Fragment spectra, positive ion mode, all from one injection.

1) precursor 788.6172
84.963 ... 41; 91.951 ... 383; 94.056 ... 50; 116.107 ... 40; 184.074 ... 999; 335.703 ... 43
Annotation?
Assigned ions: 184.074 C5H15NO4P+, 116.107 C6H14NO+. Fragments are those of a phosphatidylcholine. Mass fits PC 36:1, C44H86NO8P, as [M+H]+. RT = 1193 s Collision energy 27.5.

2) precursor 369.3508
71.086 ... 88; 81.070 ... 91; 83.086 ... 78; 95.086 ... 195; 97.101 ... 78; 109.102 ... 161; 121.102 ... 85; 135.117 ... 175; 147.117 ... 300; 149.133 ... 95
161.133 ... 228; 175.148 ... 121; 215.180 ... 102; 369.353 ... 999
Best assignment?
Peaks explained: 161.133 C12H17+, 147.117 C11H15+, 95.086 C7H11+. Composition C27H45+; not identified further. RT = 1199 s Collision energy 27.5.

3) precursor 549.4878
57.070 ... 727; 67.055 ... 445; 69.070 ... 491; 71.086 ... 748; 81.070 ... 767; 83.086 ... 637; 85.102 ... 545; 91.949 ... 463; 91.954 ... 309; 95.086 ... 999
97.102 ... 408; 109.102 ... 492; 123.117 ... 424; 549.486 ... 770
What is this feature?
Ion C35H65O4+, likely [M+H-H2O]+ of C35H66O5; structure open. RT = 1202 s Collision energy 27.5.

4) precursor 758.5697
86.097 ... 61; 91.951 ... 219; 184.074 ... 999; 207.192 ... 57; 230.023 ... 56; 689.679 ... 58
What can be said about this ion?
Lipid: PC 34:2 (C42H80NO8P, [M+H]+). RT = 1205 s Collision energy 27.5.

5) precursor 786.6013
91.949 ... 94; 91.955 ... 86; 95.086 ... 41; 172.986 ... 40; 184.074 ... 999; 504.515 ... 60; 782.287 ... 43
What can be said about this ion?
[M+H]+ of PC 36:2, C44H84NO8P (rule-based lipid annotation). RT = 1212 s Collision energy 27.5.

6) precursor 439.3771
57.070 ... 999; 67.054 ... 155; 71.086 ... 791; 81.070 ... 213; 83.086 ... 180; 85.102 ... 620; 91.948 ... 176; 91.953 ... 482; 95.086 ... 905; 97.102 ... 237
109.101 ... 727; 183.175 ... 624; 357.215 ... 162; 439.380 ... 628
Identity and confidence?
Fragments: 95.086 C7H11+, 71.086 C5H11+, 57.070 C4H9+. Ion C27H51O4+, likely [M+H-H2O]+ of C27H52O5; structure open. Class: Glycerolipids. RT = 1212 s Collision energy 27.5.

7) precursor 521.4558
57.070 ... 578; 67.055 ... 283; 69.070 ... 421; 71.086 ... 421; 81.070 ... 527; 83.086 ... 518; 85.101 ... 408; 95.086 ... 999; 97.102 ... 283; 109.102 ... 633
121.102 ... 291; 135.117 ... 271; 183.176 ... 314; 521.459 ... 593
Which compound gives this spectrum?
Ion C33H61O4+, likely [M+H-H2O]+ of C33H62O5; structure open. RT = 1217 s Collision energy 27.5.

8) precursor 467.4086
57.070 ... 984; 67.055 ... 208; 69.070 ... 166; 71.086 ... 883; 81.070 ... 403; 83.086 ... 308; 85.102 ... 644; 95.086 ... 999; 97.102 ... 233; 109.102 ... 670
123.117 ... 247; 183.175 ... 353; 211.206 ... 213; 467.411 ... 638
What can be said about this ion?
Best ion formula, uncertain: C29H55O4+. RT = 1217 s Collision energy 27.5.

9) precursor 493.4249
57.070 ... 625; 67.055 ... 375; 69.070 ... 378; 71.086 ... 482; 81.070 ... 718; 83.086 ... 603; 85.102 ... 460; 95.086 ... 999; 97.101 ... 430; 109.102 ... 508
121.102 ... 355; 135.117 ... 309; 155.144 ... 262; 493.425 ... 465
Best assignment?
Fragment formulas: 109.102 C8H13+, 95.086 C7H11+, 83.086 C6H11+, 81.070 C6H9+, 71.086 C5H11+, 57.070 C4H9+. Best ion formula, uncertain: C31H57O4+. RT = 1218 s Collision energy 27.5.

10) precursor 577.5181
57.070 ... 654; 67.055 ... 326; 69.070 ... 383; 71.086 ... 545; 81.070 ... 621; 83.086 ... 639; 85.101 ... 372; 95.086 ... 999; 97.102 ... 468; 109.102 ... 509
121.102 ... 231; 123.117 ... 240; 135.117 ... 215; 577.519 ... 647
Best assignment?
Composition C37H69O4+; not identified further. RT = 1222 s Collision energy 27.5.

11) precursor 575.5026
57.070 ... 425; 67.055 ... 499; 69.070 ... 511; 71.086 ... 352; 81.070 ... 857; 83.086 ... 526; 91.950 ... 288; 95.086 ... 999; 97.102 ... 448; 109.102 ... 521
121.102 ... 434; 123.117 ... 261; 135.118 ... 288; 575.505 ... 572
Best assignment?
Composition C37H67O4+; not identified further. RT = 1222 s Collision energy 27.5.

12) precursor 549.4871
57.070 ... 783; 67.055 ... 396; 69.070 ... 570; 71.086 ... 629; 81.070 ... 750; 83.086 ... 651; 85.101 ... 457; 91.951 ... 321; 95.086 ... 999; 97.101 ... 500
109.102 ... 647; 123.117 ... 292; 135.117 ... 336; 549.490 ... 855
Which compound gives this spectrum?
Peaks explained: 109.102 C8H13+, 95.086 C7H11+, 83.086 C6H11+, 81.070 C6H9+, 71.086 C5H11+, 57.070 C4H9+. Ion C35H65O4+, likely [M+H-H2O]+ of C35H66O5; structure open. RT = 1225 s Collision energy 27.5.

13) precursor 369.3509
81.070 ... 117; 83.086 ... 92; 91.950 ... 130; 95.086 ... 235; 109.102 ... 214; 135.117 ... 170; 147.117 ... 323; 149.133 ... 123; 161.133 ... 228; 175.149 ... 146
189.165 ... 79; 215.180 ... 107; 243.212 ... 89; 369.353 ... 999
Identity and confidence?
Composition C27H45+; not identified further. Class: Steroids and steroid derivatives. RT = 1228 s Collision energy 27.5.

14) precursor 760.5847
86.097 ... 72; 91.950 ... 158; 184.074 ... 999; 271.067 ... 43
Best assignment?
Level 3: PC 34:1 | C42H82NO8P | [M+H]+. RT = 1231 s Collision energy 27.5.

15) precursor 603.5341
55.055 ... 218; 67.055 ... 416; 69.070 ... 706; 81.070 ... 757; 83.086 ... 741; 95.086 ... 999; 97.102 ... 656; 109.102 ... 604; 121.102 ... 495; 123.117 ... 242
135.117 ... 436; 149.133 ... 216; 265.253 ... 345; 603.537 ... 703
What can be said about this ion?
Ion C39H71O4+, likely [M+H-H2O]+ of C39H72O5; structure open. RT = 1239 s Collision energy 27.5.

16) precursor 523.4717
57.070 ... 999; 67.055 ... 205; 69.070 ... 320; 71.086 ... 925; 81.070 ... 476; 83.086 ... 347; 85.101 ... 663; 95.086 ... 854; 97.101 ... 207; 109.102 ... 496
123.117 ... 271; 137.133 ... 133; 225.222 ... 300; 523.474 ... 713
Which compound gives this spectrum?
Ion C33H63O4+, likely [M+H-H2O]+ of C33H64O5; structure open. Class: Glycerolipids. RT = 1239 s Collision energy 27.5.

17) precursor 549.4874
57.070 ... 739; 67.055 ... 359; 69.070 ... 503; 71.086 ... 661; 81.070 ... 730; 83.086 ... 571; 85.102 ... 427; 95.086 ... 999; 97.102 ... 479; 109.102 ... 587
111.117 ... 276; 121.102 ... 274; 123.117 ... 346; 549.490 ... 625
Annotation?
Ion C35H65O4+, likely [M+H-H2O]+ of C35H66O5; structure open. Class: Glycerolipids. RT = 1247 s Collision energy 27.5.

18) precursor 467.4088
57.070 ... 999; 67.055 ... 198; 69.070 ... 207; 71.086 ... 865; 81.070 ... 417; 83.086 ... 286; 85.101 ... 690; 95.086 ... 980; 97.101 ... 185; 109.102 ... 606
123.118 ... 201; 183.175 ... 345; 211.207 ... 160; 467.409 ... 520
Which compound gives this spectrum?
Best ion formula, uncertain: C29H55O4+. RT = 1248 s Collision energy 27.5.

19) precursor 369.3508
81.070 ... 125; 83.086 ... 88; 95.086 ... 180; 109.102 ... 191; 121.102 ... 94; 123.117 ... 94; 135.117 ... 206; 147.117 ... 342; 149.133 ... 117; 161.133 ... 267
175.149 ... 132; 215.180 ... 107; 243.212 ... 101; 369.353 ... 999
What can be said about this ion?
Composition C27H45+; not identified further. RT = 1253 s Collision energy 27.5.

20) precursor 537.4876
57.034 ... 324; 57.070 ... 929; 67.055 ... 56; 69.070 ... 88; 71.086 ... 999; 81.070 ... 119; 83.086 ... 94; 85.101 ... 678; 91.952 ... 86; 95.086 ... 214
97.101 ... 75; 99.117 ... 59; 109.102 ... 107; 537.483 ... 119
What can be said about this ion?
Best ion formula, uncertain: C34H65O4+. RT = 1258 s Collision energy 27.5.

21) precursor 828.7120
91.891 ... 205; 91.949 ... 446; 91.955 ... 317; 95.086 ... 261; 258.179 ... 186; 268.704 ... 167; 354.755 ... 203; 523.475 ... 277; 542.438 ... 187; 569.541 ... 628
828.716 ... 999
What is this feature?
Unassigned. RT = 1261 s Collision energy 27.5.

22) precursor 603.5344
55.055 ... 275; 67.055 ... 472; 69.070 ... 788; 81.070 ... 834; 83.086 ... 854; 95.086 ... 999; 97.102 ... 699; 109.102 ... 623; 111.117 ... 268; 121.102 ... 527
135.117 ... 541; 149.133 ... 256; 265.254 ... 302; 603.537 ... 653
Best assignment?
Ion C39H71O4+, likely [M+H-H2O]+ of C39H72O5; structure open. Class: Glycerolipids. RT = 1263 s Collision energy 27.5.

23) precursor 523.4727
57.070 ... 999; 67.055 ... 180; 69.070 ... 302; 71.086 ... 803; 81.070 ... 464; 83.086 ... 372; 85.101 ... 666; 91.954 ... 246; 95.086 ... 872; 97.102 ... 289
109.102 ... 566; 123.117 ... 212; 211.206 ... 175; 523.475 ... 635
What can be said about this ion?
Assigned ions: 95.086 C7H11+, 85.101 C6H13+, 71.086 C5H11+, 57.070 C4H9+. Ion C33H63O4+, likely [M+H-H2O]+ of C33H64O5; structure open. RT = 1264 s Collision energy 27.5.

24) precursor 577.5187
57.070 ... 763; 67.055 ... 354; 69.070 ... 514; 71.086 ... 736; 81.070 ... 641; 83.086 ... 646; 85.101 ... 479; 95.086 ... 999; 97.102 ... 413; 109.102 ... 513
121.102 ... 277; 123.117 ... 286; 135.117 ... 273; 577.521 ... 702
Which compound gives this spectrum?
Composition C37H69O4+; not identified further. RT = 1268 s Collision energy 27.5.

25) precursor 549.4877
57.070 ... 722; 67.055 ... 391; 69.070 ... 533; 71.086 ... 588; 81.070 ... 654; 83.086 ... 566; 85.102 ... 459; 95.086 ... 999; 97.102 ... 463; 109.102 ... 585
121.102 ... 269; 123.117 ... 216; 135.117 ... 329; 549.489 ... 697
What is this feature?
Fragments: 95.086 C7H11+, 81.070 C6H9+, 71.086 C5H11+, 57.070 C4H9+. Ion C35H65O4+, likely [M+H-H2O]+ of C35H66O5; structure open. Class: Glycerolipids. RT = 1269 s Collision energy 27.5.

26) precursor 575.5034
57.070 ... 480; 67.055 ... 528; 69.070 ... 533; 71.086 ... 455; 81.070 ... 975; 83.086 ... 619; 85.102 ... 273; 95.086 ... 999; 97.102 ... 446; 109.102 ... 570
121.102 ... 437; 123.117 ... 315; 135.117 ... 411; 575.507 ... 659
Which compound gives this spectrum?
Peaks explained: 109.102 C8H13+, 95.086 C7H11+, 83.086 C6H11+, 81.070 C6H9+. Composition C37H67O4+; not identified further. RT = 1269 s Collision energy 27.5.

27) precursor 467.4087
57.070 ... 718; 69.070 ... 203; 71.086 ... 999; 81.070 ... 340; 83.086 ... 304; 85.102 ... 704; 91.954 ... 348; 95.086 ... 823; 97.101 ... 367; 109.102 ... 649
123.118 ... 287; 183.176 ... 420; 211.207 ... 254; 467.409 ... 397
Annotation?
Best ion formula, uncertain: C29H55O4+. RT = 1274 s Collision energy 27.5.

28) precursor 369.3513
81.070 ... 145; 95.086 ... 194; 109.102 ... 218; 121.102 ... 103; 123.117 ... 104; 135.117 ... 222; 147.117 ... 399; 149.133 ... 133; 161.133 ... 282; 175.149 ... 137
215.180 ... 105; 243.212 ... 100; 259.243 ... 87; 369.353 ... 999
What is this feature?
Fragment formulas: 161.133 C12H17+, 147.117 C11H15+, 135.117 C10H15+, 109.102 C8H13+, 95.086 C7H11+, 81.070 C6H9+. Composition C27H45+; not identified further. Class: Steroids and steroid derivatives. RT = 1276 s Collision energy 27.5.

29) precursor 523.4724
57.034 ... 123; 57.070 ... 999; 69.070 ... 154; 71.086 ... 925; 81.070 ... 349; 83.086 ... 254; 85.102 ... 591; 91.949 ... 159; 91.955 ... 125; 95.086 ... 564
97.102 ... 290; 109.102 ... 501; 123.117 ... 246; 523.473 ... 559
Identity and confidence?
Ion C33H63O4+, likely [M+H-H2O]+ of C33H64O5; structure open. RT = 1287 s Collision energy 27.5.

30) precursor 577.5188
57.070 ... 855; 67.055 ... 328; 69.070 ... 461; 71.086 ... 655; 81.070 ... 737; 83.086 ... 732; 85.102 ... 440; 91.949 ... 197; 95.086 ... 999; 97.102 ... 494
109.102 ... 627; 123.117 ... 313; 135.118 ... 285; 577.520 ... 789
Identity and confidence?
Main product ions: 95.086 C7H11+, 83.086 C6H11+, 81.070 C6H9+, 57.070 C4H9+. Composition C37H69O4+; not identified further. RT = 1290 s Collision energy 27.5.

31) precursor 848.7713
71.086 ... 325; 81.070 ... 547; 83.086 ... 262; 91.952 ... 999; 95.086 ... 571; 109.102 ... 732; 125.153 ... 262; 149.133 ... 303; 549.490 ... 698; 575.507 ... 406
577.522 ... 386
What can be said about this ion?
Assigned ions: 549.490 C35H65O4+, 109.102 C8H13+. Level 3: TG 50:2 | C53H98O6 | [M+NH4]+. Only the total of carbons and double bonds is known. RT = 1290 s Collision energy 27.5.

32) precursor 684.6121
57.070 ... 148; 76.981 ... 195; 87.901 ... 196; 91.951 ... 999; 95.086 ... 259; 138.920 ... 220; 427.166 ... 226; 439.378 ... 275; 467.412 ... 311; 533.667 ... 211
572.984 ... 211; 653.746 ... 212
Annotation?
Assigned ions: 467.412 C29H55O4+, 439.378 C27H51O4+, 95.086 C7H11+, 57.070 C4H9+. Lipid: TG 38:0 (C41H78O6, [M+NH4]+). RT = 1291 s Collision energy 27.5.

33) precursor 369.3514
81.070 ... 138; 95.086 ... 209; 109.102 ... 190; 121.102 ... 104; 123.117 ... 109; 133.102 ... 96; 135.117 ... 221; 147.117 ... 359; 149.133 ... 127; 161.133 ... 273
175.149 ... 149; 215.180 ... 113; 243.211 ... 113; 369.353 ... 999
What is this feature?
Composition C27H45+; not identified further. Class: Steroids and steroid derivatives. RT = 1298 s Collision energy 27.5.

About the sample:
Source: Mus musculus
Mass spectrometer: Thermo Q Exactive Orbitrap
Material: blood plasma
Treatment: dimethyl fumarate
Medium: linoleic acid-enriched diet
Sample metadata: sample source: Plasma; chromatography: Reversed phase; Thermo Acclaim C30 (150 x 2.1mm,3um); diet: LA
Project: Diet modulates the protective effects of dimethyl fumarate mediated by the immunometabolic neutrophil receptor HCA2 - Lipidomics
